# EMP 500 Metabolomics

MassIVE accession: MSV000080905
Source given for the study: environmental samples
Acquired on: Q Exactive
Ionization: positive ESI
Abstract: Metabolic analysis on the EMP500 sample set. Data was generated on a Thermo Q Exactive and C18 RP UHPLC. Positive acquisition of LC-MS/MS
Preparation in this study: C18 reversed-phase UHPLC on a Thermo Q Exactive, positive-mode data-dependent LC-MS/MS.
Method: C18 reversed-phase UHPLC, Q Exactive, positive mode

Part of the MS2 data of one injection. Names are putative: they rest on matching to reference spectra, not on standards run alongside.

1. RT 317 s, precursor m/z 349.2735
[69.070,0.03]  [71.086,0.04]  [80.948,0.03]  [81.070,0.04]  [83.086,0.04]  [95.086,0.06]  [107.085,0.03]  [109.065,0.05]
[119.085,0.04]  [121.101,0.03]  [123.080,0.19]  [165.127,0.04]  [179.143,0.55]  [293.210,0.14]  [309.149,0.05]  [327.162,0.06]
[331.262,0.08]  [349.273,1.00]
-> The ion is C22H37O3+. (p = 0.99).
Fragment ions: 69.070: C5H9+ | 71.086: C5H11+ | 81.070: C6H9+ | 83.086: C6H11+ | 95.086: C7H11+ | 107.085: C8H11+ | 109.065: C7H9O+ | 119.085: C9H11+ | 121.101: C9H13+ | 123.080: C8H11O+ | 165.127: C11H17O+ | 179.143: C12H19O+ | 293.210: C18H29O3+ (C4H8 lost) | 331.262: C22H35O2+ (H2O lost) | 349.273: C22H37O3+ (precursor)

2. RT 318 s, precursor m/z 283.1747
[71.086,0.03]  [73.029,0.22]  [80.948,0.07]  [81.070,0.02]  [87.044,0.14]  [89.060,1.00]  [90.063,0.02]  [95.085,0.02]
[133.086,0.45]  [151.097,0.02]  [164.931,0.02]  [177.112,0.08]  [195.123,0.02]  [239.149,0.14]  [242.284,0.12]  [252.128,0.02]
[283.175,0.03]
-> Tentative: Hexaethylene glycol (C12H26O7, [M+H]+), OCCOCCOCCOCCOCCOCCO, or a close isomer.
Fragment ions: 87.044: C4H7O2+ | 89.060: C4H9O2+ | 133.086: C6H13O3+ | 151.097: C6H15O4+ | 177.112: C8H17O4+ | 195.123: C8H19O5+ (C4H8O2 lost) | 239.149: C10H23O6+ (C2H4O lost) | 283.175: C12H27O7+ (precursor)

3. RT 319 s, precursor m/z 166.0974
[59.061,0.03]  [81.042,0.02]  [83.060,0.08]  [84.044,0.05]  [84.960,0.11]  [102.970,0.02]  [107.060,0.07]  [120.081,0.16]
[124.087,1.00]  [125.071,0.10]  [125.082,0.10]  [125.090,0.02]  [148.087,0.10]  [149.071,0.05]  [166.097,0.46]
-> The ion is C8H12N3O+. (p = 0.99).
Fragment ions: 83.060: C4H7N2+ (C4H5NO lost) | 84.044: C4H6NO+ (C4H6N2 lost) | 107.060: C6H7N2+ (C2H5NO lost) | 124.087: C6H10N3+ (C2H2O lost) | 125.071: C6H9N2O+ (C2H3N lost) | 148.087: C8H10N3+ (H2O lost) | 149.071: C8H9N2O+ (NH3 lost) | 166.097: C8H12N3O+ (precursor)

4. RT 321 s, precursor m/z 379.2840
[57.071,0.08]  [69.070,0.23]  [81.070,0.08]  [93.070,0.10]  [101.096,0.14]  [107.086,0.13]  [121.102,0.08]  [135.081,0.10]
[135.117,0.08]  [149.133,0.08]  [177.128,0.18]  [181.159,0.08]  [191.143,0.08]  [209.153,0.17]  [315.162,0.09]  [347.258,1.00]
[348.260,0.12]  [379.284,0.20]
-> The ion is C23H39O4+. (p = 0.99).
Fragment ions: 57.071: C4H9+ | 69.070: C5H9+ | 81.070: C6H9+ | 93.070: C7H9+ | 101.096: C6H13O+ | 107.086: C8H11+ | 121.102: C9H13+ | 135.081: C9H11O+ | 135.117: C10H15+ | 149.133: C11H17+ | 177.128: C12H17O+ | 181.159: C12H21O+ | 191.143: C13H19O+ | 209.153: C13H21O2+ | 347.258: C22H35O3+ (CH4O lost) | 379.284: C23H39O4+ (precursor)

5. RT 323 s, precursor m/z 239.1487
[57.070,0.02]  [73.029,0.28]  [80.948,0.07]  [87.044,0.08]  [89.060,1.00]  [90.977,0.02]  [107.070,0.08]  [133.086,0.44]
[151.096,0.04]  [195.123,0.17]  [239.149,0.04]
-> The ion is C10H23O6+. (p = 1.00).
Fragment ions: 73.029: C3H5O2+ | 87.044: C4H7O2+ | 89.060: C4H9O2+ | 107.070: C4H11O3+ | 133.086: C6H13O3+ | 195.123: C8H19O5+ (C2H4O lost) | 239.149: C10H23O6+ (precursor)

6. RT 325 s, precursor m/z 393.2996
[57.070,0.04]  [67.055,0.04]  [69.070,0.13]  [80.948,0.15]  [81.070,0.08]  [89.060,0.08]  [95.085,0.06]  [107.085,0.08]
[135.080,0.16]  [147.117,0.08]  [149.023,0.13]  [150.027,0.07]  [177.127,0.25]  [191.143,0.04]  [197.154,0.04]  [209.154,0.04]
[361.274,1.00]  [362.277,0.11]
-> The ion is C24H41O4+. (p = 0.99).
Fragment ions: 67.055: C5H7+ | 69.070: C5H9+ | 81.070: C6H9+ | 95.085: C7H11+ | 107.085: C8H11+ | 135.080: C9H11O+ | 147.117: C11H15+ | 149.023: C8H5O3+ | 177.127: C12H17O+ | 197.154: C12H21O2+ | 209.154: C13H21O2+ | 361.274: C23H37O3+ (CH4O lost)

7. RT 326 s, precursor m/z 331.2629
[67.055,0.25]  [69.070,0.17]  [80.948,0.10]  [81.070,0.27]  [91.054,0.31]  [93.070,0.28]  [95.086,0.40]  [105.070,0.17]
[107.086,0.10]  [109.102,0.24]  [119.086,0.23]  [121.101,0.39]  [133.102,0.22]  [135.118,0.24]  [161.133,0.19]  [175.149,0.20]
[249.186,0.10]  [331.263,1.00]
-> The ion is C22H35O2+. (p = 1.00).
Fragment ions: 67.055: C5H7+ | 69.070: C5H9+ | 81.070: C6H9+ | 91.054: C7H7+ | 93.070: C7H9+ | 95.086: C7H11+ | 105.070: C8H9+ | 107.086: C8H11+ | 109.102: C8H13+ | 119.086: C9H11+ | 121.101: C9H13+ | 133.102: C10H13+ | 135.118: C10H15+ | 161.133: C12H17+ | 175.149: C13H19+ | 249.186: C16H25O2+ (C6H10 lost) | 331.263: C22H35O2+ (precursor)

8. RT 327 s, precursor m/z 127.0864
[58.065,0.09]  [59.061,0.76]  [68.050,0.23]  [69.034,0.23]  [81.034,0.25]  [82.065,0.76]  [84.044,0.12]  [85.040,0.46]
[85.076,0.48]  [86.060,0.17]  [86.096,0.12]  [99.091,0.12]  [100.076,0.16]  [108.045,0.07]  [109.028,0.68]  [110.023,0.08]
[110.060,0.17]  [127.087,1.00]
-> Likely formula C6H10N2O ([M+H]+, ion C6H11N2O+). (p = 0.91).
Ranked candidates for C6H10N2O [M+H]+: 2,4-dimethyl-4,5-dihydro-1H-pyrimidin-6-one, CC1=NC(C)CC(=O)N1, p=51% | 2,5-dimethyl-4,5-dihydro-1H-pyrimidin-6-one, CC1=NCC(C)C(=O)N1, p=12% | 2-methyl-1,4,5,6-tetrahydro-1,3-diazepin-7-one, CC1=NCCCC(=O)N1, p=5% | not listed, p=32%
Fragment ions: 58.065: C3H8N+ (C3H3NO lost) | 59.061: C2H7N2+ (C4H4O lost) | 68.050: C4H6N+ (C2H5NO lost) | 69.034: C4H5O+ (C2H6N2 lost) | 81.034: C5H5O+ (CH6N2 lost) | 82.065: C5H8N+ (CH3NO lost) | 84.044: C4H6NO+ (C2H5N lost) | 85.040: C3H5N2O+ (C3H6 lost) | 85.076: C4H9N2+ (C2H2O lost) | 86.060: C4H8NO+ (C2H3N lost) | 99.091: C5H11N2+ (CO lost) | 100.076: C5H10NO+ (HCN lost) | 110.060: C6H8NO+ (NH3 lost) | 127.087: C6H11N2O+ (precursor)

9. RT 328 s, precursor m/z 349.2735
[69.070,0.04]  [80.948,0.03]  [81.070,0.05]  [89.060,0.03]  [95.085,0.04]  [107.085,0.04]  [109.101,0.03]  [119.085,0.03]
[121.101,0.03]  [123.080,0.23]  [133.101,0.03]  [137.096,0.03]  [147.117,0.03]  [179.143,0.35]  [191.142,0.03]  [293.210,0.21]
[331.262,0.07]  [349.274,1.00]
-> The ion is C22H37O3+. (p = 0.99).
Fragment ions: 69.070: C5H9+ | 81.070: C6H9+ | 95.085: C7H11+ | 107.085: C8H11+ | 109.101: C8H13+ | 119.085: C9H11+ | 121.101: C9H13+ | 123.080: C8H11O+ | 133.101: C10H13+ | 137.096: C9H13O+ | 147.117: C11H15+ | 179.143: C12H19O+ | 191.142: C13H19O+ | 293.210: C18H29O3+ (C4H8 lost) | 331.262: C22H35O2+ (H2O lost) | 349.274: C22H37O3+ (precursor)

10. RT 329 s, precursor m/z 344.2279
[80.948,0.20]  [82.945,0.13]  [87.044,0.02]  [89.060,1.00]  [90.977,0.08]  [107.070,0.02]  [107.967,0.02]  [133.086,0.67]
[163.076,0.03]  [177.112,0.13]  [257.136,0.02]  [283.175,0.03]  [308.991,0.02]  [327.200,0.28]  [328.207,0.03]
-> C14H30O8, seen as [M+NH4]+; assigned to heptaethylene glycol, OCCOCCOCCOCCOCCOCCOCCO. Class: Organooxygen compounds. (p = 0.94).
Ranked candidates for C14H30O8 [M+NH4]+: heptaethylene glycol, OCCOCCOCCOCCOCCOCCOCCO, p=94% | not listed, p=6%
Fragment ions: 89.060: C4H9O2+ | 133.086: C6H13O3+ | 177.112: C8H17O4+ | 327.200: C14H31O8+ (NH3 lost)

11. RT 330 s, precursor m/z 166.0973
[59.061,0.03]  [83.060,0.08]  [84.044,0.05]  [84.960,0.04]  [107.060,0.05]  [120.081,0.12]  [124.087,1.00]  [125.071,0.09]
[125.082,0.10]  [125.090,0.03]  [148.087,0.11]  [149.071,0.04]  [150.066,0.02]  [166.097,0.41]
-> The ion is C8H12N3O+. (p = 0.99).
Fragment ions: 83.060: C4H7N2+ (C4H5NO lost) | 84.044: C4H6NO+ (C4H6N2 lost) | 107.060: C6H7N2+ (C2H5NO lost) | 124.087: C6H10N3+ (C2H2O lost) | 125.071: C6H9N2O+ (C2H3N lost) | 148.087: C8H10N3+ (H2O lost) | 166.097: C8H12N3O+ (precursor)

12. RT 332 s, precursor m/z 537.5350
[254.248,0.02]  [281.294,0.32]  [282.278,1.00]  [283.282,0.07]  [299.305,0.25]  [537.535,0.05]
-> The ion is C34H69N2O2+. Class: Fatty Acyls. (p = 1.00).
Fragment ions: 281.294: C18H37N2+ | 282.278: C18H36NO+ | 299.305: C18H39N2O+ | 537.535: C34H69N2O2+ (precursor)

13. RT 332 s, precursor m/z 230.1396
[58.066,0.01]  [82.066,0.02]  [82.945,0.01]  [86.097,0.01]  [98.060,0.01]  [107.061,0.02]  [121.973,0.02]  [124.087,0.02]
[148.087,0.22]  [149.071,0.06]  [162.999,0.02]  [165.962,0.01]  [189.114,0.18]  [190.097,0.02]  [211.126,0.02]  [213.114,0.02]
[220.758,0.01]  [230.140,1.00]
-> The ion is C12H16N5+. (p = 0.94).
Fragment ions: 58.066: C3H8N+ | 82.066: C5H8N+ | 86.097: C5H12N+ | 107.061: C6H7N2+ | 124.087: C6H10N3+ | 148.087: C8H10N3+ (C4H6N2 lost) | 189.114: C10H13N4+ (C2H3N lost) | 213.114: C12H13N4+ (NH3 lost) | 230.140: C12H16N5+ (precursor)

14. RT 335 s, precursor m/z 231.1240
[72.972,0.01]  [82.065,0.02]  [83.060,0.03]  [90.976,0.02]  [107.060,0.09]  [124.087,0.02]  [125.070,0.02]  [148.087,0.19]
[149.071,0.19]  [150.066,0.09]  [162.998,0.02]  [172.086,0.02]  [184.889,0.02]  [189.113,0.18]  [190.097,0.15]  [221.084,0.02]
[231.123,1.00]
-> The ion is C12H15N4O+. (p = 0.99).
Fragment ions: 82.065: C5H8N+ | 83.060: C4H7N2+ | 107.060: C6H7N2+ | 124.087: C6H10N3+ | 125.070: C6H9N2O+ | 148.087: C8H10N3+ (C4H5NO lost) | 149.071: C8H9N2O+ (C4H6N2 lost) | 150.066: C7H8N3O+ (C5H7N lost) | 172.086: C10H10N3+ (C2H5NO lost) | 189.113: C10H13N4+ (C2H2O lost) | 190.097: C10H12N3O+ (C2H3N lost) | 231.123: C12H15N4O+ (precursor)

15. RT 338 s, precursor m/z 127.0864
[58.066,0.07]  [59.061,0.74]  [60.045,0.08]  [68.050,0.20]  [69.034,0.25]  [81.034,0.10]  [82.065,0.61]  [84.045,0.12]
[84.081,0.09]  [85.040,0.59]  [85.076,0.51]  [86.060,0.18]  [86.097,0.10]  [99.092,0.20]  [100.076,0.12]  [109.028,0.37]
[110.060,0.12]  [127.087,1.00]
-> Likely formula C6H10N2O ([M+H]+, ion C6H11N2O+). (p = 0.91).
Ranked candidates for C6H10N2O [M+H]+: 2,4-dimethyl-4,5-dihydro-1H-pyrimidin-6-one, CC1=NC(C)CC(=O)N1, p=51% | 2,5-dimethyl-4,5-dihydro-1H-pyrimidin-6-one, CC1=NCC(C)C(=O)N1, p=12% | 2-methyl-1,4,5,6-tetrahydro-1,3-diazepin-7-one, CC1=NCCCC(=O)N1, p=5% | not listed, p=32%
Fragment ions: 58.066: C3H8N+ (C3H3NO lost) | 59.061: C2H7N2+ (C4H4O lost) | 60.045: C2H6NO+ (C4H5N lost) | 68.050: C4H6N+ (C2H5NO lost) | 69.034: C4H5O+ (C2H6N2 lost) | 81.034: C5H5O+ (CH6N2 lost) | 82.065: C5H8N+ (CH3NO lost) | 84.045: C4H6NO+ (C2H5N lost) | 84.081: C5H10N+ (HNCO lost) | 85.040: C3H5N2O+ (C3H6 lost) | 85.076: C4H9N2+ (C2H2O lost) | 86.060: C4H8NO+ (C2H3N lost) | 99.092: C5H11N2+ (CO lost) | 100.076: C5H10NO+ (HCN lost) | 110.060: C6H8NO+ (NH3 lost) | 127.087: C6H11N2O+ (precursor)

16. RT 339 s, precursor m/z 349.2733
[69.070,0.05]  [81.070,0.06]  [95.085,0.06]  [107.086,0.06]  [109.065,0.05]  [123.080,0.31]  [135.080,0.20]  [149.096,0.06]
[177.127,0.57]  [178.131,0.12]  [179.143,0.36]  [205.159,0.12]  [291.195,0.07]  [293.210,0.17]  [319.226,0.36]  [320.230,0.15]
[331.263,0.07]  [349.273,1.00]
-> The ion is C22H37O3+. (p = 1.00).
Fragment ions: 69.070: C5H9+ | 81.070: C6H9+ | 95.085: C7H11+ | 107.086: C8H11+ | 109.065: C7H9O+ | 123.080: C8H11O+ | 135.080: C9H11O+ | 149.096: C10H13O+ | 177.127: C12H17O+ | 179.143: C12H19O+ | 205.159: C14H21O+ | 291.195: C18H27O3+ (C4H10 lost) | 293.210: C18H29O3+ (C4H8 lost) | 319.226: C20H31O3+ (C2H6 lost) | 331.263: C22H35O2+ (H2O lost) | 349.273: C22H37O3+ (precursor)

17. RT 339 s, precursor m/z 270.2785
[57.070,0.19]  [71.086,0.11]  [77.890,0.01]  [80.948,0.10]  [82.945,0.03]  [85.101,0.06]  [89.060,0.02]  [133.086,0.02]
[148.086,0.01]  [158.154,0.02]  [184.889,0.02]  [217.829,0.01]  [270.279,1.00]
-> Likely formula C17H35NO ([M+H]+, ion C17H36NO+). (p = 0.90).
Fragment ions: 57.070: C4H9+ | 71.086: C5H11+ | 85.101: C6H13+ | 158.154: C9H20NO+ | 270.279: C17H36NO+ (precursor)

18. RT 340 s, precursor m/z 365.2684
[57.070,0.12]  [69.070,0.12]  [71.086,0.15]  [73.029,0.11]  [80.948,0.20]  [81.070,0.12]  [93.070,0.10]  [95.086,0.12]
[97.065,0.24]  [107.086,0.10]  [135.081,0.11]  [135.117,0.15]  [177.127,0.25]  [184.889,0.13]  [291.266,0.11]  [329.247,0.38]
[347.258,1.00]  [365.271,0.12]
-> The ion is C22H37O4+. (p = 0.99).
Fragment ions: 57.070: C4H9+ | 69.070: C5H9+ | 71.086: C5H11+ | 73.029: C3H5O2+ | 81.070: C6H9+ | 93.070: C7H9+ | 95.086: C7H11+ | 97.065: C6H9O+ | 107.086: C8H11+ | 135.081: C9H11O+ | 135.117: C10H15+ | 177.127: C12H17O+ | 329.247: C22H33O2+ (2 H2O lost) | 347.258: C22H35O3+ (H2O lost) | 365.271: C22H37O4+ (precursor)

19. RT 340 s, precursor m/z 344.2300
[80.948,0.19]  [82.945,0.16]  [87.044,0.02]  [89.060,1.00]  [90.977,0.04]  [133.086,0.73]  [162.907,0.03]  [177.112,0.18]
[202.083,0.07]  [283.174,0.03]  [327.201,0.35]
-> C14H30O8, seen as [M+NH4]+; assigned to heptaethylene glycol, OCCOCCOCCOCCOCCOCCOCCO. (p = 0.93).
Ranked candidates for C14H30O8 [M+NH4]+: heptaethylene glycol, OCCOCCOCCOCCOCCOCCOCCO, p=93% | not listed, p=7%
Fragment ions: 89.060: C4H9O2+ | 133.086: C6H13O3+ | 177.112: C8H17O4+ | 327.201: C14H31O8+ (NH3 lost)

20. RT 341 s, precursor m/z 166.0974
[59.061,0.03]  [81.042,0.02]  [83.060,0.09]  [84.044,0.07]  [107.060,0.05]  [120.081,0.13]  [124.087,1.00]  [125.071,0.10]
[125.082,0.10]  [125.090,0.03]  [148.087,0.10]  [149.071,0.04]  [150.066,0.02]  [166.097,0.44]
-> The ion is C8H12N3O+. (p = 0.99).
Fragment ions: 83.060: C4H7N2+ (C4H5NO lost) | 84.044: C4H6NO+ (C4H6N2 lost) | 107.060: C6H7N2+ (C2H5NO lost) | 124.087: C6H10N3+ (C2H2O lost) | 125.071: C6H9N2O+ (C2H3N lost) | 148.087: C8H10N3+ (H2O lost) | 149.071: C8H9N2O+ (NH3 lost) | 166.097: C8H12N3O+ (precursor)

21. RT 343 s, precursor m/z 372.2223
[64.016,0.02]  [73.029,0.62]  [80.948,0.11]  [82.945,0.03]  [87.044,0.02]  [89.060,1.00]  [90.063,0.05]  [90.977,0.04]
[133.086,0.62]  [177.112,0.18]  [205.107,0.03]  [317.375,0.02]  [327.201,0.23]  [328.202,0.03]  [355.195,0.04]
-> Likely formula C15H30O9 ([M+NH4]+, ion C15H34NO9+). (p = 0.99).
Ranked candidates for C15H30O9 [M+NH4]+: O=COCCOCCOCCOCCOCCOCCOCCO (in silico), p=22% | O=C(O)CCOCCOCCOCCOCCOCCOCCO, p=5% | not listed, p=73%
Fragment ions: 73.029: C3H5O2+ | 89.060: C4H9O2+ | 133.086: C6H13O3+ | 177.112: C8H17O4+ | 327.201: C14H31O8+ (CH3NO lost)

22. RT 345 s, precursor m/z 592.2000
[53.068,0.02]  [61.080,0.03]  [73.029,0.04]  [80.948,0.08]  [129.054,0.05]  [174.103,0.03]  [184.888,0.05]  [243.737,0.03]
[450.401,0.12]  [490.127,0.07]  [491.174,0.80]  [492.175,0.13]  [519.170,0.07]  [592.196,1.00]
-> No confident match or formula.

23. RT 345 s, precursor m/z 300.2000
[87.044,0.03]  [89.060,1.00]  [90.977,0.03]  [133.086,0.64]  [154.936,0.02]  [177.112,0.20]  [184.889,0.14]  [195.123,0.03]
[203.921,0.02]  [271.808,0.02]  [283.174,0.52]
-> C12H26O7, seen as [M+NH4]+; assigned to Hexaethylene glycol, OCCOCCOCCOCCOCCOCCO. Class: Organooxygen compounds. (p = 0.93).
Ranked candidates for C12H26O7 [M+NH4]+: Hexaethylene glycol, OCCOCCOCCOCCOCCOCCO, p=93% | not listed, p=7%
Fragment ions: 89.060: C4H9O2+ | 133.086: C6H13O3+ | 283.174: C12H27O7+ (NH3 lost)

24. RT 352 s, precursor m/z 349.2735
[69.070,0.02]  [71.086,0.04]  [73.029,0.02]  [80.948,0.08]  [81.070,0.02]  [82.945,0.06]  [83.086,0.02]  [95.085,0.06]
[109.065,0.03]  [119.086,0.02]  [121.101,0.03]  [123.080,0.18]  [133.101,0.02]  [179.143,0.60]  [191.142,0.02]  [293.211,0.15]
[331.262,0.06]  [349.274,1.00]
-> The ion is C22H37O3+. (p = 0.99).
Fragment ions: 71.086: C5H11+ | 95.085: C7H11+ | 109.065: C7H9O+ | 121.101: C9H13+ | 123.080: C8H11O+ | 179.143: C12H19O+ | 293.211: C18H29O3+ (C4H8 lost) | 331.262: C22H35O2+ (H2O lost) | 349.274: C22H37O3+ (precursor)

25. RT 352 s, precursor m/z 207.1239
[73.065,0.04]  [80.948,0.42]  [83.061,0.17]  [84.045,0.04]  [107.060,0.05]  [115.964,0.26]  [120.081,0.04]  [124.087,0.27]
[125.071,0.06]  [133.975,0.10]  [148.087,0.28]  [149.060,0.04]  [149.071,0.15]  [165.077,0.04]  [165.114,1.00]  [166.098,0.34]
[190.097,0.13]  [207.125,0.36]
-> The ion is C10H15N4O+. (p = 1.00).
Fragment ions: 83.061: C4H7N2+ | 84.045: C4H6NO+ | 107.060: C6H7N2+ | 124.087: C6H10N3+ (C4H5NO lost) | 125.071: C6H9N2O+ (C4H6N2 lost) | 148.087: C8H10N3+ (C2H5NO lost) | 149.071: C8H9N2O+ (C2H6N2 lost) | 165.114: C8H13N4+ (C2H2O lost) | 166.098: C8H12N3O+ (C2H3N lost) | 190.097: C10H12N3O+ (NH3 lost) | 207.125: C10H15N4O+ (precursor)

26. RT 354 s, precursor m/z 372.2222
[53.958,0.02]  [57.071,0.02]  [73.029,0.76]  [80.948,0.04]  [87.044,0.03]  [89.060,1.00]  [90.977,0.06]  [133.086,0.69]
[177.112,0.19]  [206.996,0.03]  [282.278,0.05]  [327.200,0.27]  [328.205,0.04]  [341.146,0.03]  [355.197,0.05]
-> Likely formula C15H30O9 ([M+NH4]+, ion C15H34NO9+). (p = 0.99).
Ranked candidates for C15H30O9 [M+NH4]+: O=COCCOCCOCCOCCOCCOCCOCCO (in silico), p=22% | O=C(O)CCOCCOCCOCCOCCOCCOCCO, p=5% | not listed, p=73%
Fragment ions: 73.029: C3H5O2+ | 89.060: C4H9O2+ | 133.086: C6H13O3+ | 177.112: C8H17O4+ | 327.200: C14H31O8+ (CH3NO lost) | 355.197: C15H31O9+ (NH3 lost)

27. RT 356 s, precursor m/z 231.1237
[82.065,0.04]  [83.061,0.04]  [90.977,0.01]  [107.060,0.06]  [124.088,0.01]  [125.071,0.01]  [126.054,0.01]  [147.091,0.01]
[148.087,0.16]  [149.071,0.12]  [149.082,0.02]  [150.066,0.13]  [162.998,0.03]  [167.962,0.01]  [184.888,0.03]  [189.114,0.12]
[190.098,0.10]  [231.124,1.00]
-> The ion is C12H15N4O+. (p = 1.00).
Fragment ions: 82.065: C5H8N+ | 83.061: C4H7N2+ | 107.060: C6H7N2+ | 124.088: C6H10N3+ | 125.071: C6H9N2O+ | 147.091: C9H11N2+ (C3H4N2O lost) | 148.087: C8H10N3+ (C4H5NO lost) | 149.071: C8H9N2O+ (C4H6N2 lost) | 149.082: C7H9N4+ (C5H6O lost) | 150.066: C7H8N3O+ (C5H7N lost) | 189.114: C10H13N4+ (C2H2O lost) | 190.098: C10H12N3O+ (C2H3N lost) | 231.124: C12H15N4O+ (precursor)

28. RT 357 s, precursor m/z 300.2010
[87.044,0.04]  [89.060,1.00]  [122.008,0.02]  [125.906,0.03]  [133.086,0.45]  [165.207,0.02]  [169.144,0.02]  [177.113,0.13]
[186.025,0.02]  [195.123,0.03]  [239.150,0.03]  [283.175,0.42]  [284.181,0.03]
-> C12H26O7, seen as [M+NH4]+; assigned to Hexaethylene glycol, OCCOCCOCCOCCOCCOCCO. Class: Organooxygen compounds. (p = 0.94).
Ranked candidates for C12H26O7 [M+NH4]+: Hexaethylene glycol, OCCOCCOCCOCCOCCOCCO, p=94% | not listed, p=6%
Fragment ions: 89.060: C4H9O2+ | 133.086: C6H13O3+ | 283.175: C12H27O7+ (NH3 lost)

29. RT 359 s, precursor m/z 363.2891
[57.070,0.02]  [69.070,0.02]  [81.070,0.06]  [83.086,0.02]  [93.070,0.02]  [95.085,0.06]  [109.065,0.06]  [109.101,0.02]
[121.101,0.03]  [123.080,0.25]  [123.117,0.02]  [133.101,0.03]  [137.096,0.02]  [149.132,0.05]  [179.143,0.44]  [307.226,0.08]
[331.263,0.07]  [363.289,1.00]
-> The ion is C23H39O3+. (p = 1.00).
Fragment ions: 57.070: C4H9+ | 69.070: C5H9+ | 81.070: C6H9+ | 83.086: C6H11+ | 93.070: C7H9+ | 95.085: C7H11+ | 109.065: C7H9O+ | 109.101: C8H13+ | 121.101: C9H13+ | 123.080: C8H11O+ | 123.117: C9H15+ | 133.101: C10H13+ | 137.096: C9H13O+ | 149.132: C11H17+ | 179.143: C12H19O+ | 307.226: C19H31O3+ (C4H8 lost) | 331.263: C22H35O2+ (CH4O lost) | 363.289: C23H39O3+ (precursor)
